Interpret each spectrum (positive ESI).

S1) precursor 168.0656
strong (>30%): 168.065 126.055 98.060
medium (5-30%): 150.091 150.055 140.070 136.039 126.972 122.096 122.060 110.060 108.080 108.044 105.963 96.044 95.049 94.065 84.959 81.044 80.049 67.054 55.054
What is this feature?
Composition C8H10NO3+; not identified further. (p = 1.00). Elutes at 11 s.

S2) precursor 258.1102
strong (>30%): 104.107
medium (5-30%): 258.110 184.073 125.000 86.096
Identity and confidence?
Losses: C3H6O2 (methyl acetate or propionic acid) to 184.073. Characteristic ions: 184.073 phosphocholine head group, 104.107 choline. [M]+, C8H21NO6P, C[N+](C)(C)CCOP(=O)(O)OCC(O)CO, Glycero-3-phosphocholine [level 2] Stereochemistry is not determined. Elutes at 38 s.

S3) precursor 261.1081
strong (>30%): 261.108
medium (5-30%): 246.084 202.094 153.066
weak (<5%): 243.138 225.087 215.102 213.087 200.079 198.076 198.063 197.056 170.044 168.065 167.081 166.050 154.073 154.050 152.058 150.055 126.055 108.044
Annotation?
Assigned ions: 213.087 C9H13N2O4+, 167.081 C8H11N2O2+, 153.066 C7H9N2O2+, 126.055 C6H8NO2+. Ion C10H17N2O6+, likely [M+H]+ of C10H16N2O6; structure open. Likely class: Carboxylic acids and derivatives. (p = 0.98). Elutes at 38 s.
Possible structures for C10H16N2O6 [M+H]+ (probability): COC1=C(N)CC(O)(CO)C(O)C1=NCC(=O)O (in silico): 0.12 | COC1=C(N)C(O)C(O)(CO)CC1=NCC(=O)O (in silico): 0.07 | other: 0.81

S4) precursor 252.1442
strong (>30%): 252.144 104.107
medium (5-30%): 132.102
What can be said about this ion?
Main product ions: 132.102 C6H14NO2+, 104.107 C5H14NO+. Ion formula probably C10H22NO6+. (p = 0.80). Elutes at 38 s.

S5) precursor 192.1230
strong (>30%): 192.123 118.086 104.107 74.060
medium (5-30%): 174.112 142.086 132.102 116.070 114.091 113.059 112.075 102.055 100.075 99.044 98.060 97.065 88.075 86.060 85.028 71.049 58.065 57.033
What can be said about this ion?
Assigned ions: 118.086 C5H12NO2+, 104.107 C5H14NO+, 74.060 C3H8NO+. Composition C8H18NO4+; not identified further. (p = 1.00). Elutes at 39 s.

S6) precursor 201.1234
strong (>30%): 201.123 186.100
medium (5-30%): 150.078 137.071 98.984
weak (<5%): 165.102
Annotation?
Assigned ions: 165.102 C9H13N2O+, 137.071 C7H9N2O+. Composition C9H17N2O3+; not identified further. (p = 1.00). Elutes at 40 s.

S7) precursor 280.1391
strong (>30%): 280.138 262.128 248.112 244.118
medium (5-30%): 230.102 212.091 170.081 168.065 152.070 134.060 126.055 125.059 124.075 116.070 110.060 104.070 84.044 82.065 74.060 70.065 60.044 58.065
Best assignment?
Assigned ions: 262.128 C11H20NO6+, 248.112 C10H18NO6+, 244.118 C11H18NO5+, 230.102 C10H16NO5+. Ion C11H22NO7+, likely [M+H]+ of C11H21NO7; structure open. (p = 0.85). Elutes at 41 s.

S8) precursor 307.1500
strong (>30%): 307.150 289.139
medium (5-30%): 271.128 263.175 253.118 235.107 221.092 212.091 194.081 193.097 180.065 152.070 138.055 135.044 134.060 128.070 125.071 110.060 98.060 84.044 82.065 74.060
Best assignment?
Main product ions: 289.139 C12H21N2O6+, 271.128 C12H19N2O5+, 253.118 C12H17N2O4+, 235.107 C12H15N2O3+, 194.081 C10H12NO3+, 152.070 C8H10NO2+. Ion C12H23N2O7+, likely [M+H]+ of C12H22N2O7; structure open. (p = 0.93). Elutes at 41 s.

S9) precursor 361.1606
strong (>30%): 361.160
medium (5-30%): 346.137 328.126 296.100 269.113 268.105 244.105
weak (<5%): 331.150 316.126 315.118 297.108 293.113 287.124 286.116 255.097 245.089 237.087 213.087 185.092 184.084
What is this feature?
Fragments: 315.118 C13H19N2O7+, 269.113 C12H17N2O5+. Ion C15H25N2O8+, likely [M+H]+ of C15H24N2O8; structure open. Likely class: Carboxylic acids and derivatives. (p = 0.97). Elutes at 41 s.

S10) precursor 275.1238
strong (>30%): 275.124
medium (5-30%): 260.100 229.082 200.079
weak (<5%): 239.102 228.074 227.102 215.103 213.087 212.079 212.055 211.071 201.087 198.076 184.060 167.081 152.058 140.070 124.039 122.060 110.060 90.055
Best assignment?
Peaks explained: 229.082 C9H13N2O5+, 213.087 C9H13N2O4+, 211.071 C9H11N2O4+, 167.081 C8H11N2O2+. Ion C11H19N2O6+, likely [M+H]+ of C11H18N2O6; structure open. (p = 0.99). Elutes at 41 s.

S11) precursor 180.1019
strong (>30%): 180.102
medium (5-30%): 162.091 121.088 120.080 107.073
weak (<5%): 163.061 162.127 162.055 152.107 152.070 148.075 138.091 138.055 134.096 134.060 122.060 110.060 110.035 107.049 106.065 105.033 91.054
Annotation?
Fragments: 162.091 C10H12NO+, 134.096 C9H12N+, 134.060 C8H8NO+, 120.080 C8H10N+. Ion C10H14NO2+, likely [M+H]+ of C10H13NO2; structure open. Likely class: Pyridines and derivatives. (p = 0.83). Elutes at 43 s.

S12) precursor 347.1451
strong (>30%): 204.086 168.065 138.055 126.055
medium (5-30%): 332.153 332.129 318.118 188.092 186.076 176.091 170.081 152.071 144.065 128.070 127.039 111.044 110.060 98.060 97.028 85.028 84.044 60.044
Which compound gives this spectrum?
Main product ions: 204.086 C8H14NO5+, 186.076 C8H12NO4+, 168.065 C8H10NO3+, 144.065 C6H10NO3+, 138.055 C7H8NO2+, 126.055 C6H8NO2+. Composition C14H23N2O8+; not identified further. (p = 0.94). Elutes at 46 s.

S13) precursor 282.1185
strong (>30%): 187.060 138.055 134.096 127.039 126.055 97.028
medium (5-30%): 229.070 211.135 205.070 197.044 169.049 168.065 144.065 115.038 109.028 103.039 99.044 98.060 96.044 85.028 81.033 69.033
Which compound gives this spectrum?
Peaks explained: 187.060 C8H11O5+, 127.039 C6H7O3+. Composition C10H20NO8+; not identified further. (p = 0.99). Elutes at 47 s.

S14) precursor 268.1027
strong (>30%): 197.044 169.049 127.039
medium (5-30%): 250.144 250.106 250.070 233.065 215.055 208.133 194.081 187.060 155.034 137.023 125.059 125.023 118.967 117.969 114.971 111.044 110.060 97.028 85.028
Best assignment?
Fragment formulas: 197.044 C9H9O5+, 127.039 C6H7O3+. Ion C9H18NO8+, likely [M+NH4]+ of C9H14O8; structure open. (p = 0.95). Elutes at 49 s.

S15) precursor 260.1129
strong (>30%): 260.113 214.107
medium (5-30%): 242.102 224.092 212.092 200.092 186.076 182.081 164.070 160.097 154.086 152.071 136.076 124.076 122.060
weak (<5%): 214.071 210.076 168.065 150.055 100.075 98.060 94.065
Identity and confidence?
Composition C11H18NO6+; not identified further. Likely class: Carboxylic acids and derivatives. (p = 1.00). Elutes at 51 s.

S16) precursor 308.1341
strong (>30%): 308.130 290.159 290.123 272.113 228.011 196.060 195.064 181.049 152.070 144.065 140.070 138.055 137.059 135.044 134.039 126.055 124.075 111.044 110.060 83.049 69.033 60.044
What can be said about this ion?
Main product ions: 272.113 C12H18NO6+, 138.055 C7H8NO2+, 135.044 C8H7O2+, 126.055 C6H8NO2+. Ion C12H22NO8+, likely [M+H]+ of C12H21NO8; structure open. Likely class: Organooxygen compounds. (p = 0.91). Elutes at 52 s.

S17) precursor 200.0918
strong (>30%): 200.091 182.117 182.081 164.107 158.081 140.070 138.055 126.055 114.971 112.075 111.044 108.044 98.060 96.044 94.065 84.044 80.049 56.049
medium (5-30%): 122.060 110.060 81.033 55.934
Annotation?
Assigned ions: 138.055 C7H8NO2+, 126.055 C6H8NO2+. Composition C9H14NO4+; not identified further. (p = 1.00). Elutes at 58 s.

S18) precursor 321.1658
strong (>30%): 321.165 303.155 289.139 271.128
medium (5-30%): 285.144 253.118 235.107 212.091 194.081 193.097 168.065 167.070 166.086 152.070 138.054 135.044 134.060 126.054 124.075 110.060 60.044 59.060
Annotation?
Fragments: 303.155 C13H23N2O6+, 289.139 C12H21N2O6+, 271.128 C12H19N2O5+, 134.060 C8H8NO+. Ion C13H25N2O7+, likely [M+H]+ of C13H24N2O7; structure open. (p = 0.96). Elutes at 69 s.

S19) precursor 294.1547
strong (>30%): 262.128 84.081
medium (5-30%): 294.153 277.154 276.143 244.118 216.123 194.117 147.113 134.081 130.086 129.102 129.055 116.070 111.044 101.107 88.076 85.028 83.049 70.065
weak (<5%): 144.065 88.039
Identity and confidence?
Fragment formulas: 262.128 C11H20NO6+, 84.081 C5H10N+, 70.065 C4H8N+. Ion C12H24NO7+, likely [M+H]+ of C12H23NO7; structure open. Likely class: Organooxygen compounds. (p = 0.96). Elutes at 72 s.

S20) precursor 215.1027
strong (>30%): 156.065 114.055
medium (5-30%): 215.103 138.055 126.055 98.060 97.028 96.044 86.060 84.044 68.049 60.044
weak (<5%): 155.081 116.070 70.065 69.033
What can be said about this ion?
Main product ions: 156.065 C7H10NO3+, 126.055 C6H8NO2+, 114.055 C5H8NO2+, 97.028 C5H5O2+, 96.044 C5H6NO+, 84.044 C4H6NO+. Composition C9H15N2O4+; not identified further. (p = 0.99). Elutes at 74 s.

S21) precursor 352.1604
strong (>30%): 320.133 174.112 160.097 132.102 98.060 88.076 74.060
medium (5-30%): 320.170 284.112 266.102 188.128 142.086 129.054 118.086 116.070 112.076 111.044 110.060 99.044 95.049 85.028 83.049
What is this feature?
Fragment formulas: 320.133 C13H22NO8+, 174.112 C8H16NO3+, 160.097 C7H14NO3+, 132.102 C6H14NO2+, 98.060 C5H8NO+, 88.076 C4H10NO+. Ion formula probably C14H26NO9+. (p = 0.85). Elutes at 76 s.

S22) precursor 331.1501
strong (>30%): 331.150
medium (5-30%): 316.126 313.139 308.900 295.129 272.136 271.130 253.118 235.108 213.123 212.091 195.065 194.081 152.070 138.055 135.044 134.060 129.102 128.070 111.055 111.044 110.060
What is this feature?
Main product ions: 313.139 C14H21N2O6+, 195.065 C10H11O4+, 135.044 C8H7O2+. Ion C14H23N2O7+, likely [M+H]+ of C14H22N2O7; structure open. (p = 0.94). Elutes at 79 s.

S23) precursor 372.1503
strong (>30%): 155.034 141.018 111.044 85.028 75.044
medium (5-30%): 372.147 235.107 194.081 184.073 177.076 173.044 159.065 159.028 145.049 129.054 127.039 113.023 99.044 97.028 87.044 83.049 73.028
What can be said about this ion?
Fragment formulas: 155.034 C7H7O4+, 141.018 C6H5O4+, 85.028 C4H5O2+, 75.044 C3H7O2+. Composition C13H26NO11+; not identified further. Likely class: Organooxygen compounds. (p = 1.00). Elutes at 80 s.

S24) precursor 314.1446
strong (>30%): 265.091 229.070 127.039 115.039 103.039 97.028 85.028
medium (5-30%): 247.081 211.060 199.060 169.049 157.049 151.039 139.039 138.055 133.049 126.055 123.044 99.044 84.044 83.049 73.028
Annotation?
Peaks explained: 265.091 C10H17O8+, 229.070 C10H13O6+, 127.039 C6H7O3+. Composition C11H24NO9+; not identified further. (p = 0.99). Elutes at 81 s.

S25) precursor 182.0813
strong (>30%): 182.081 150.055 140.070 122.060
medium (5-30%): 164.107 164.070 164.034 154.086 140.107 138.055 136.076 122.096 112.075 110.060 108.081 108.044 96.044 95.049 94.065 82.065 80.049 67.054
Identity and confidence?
Fragment formulas: 150.055 C8H8NO2+, 140.070 C7H10NO2+, 122.060 C7H8NO+. Composition C9H12NO3+; not identified further. (p = 0.99). Elutes at 84 s.

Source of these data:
MS platform: Orbitrap Fusion Lumos
Sample: material: marine dissolved organic matter; method: positive mode, MS2, Orbitrap Fusion Lumos
Title: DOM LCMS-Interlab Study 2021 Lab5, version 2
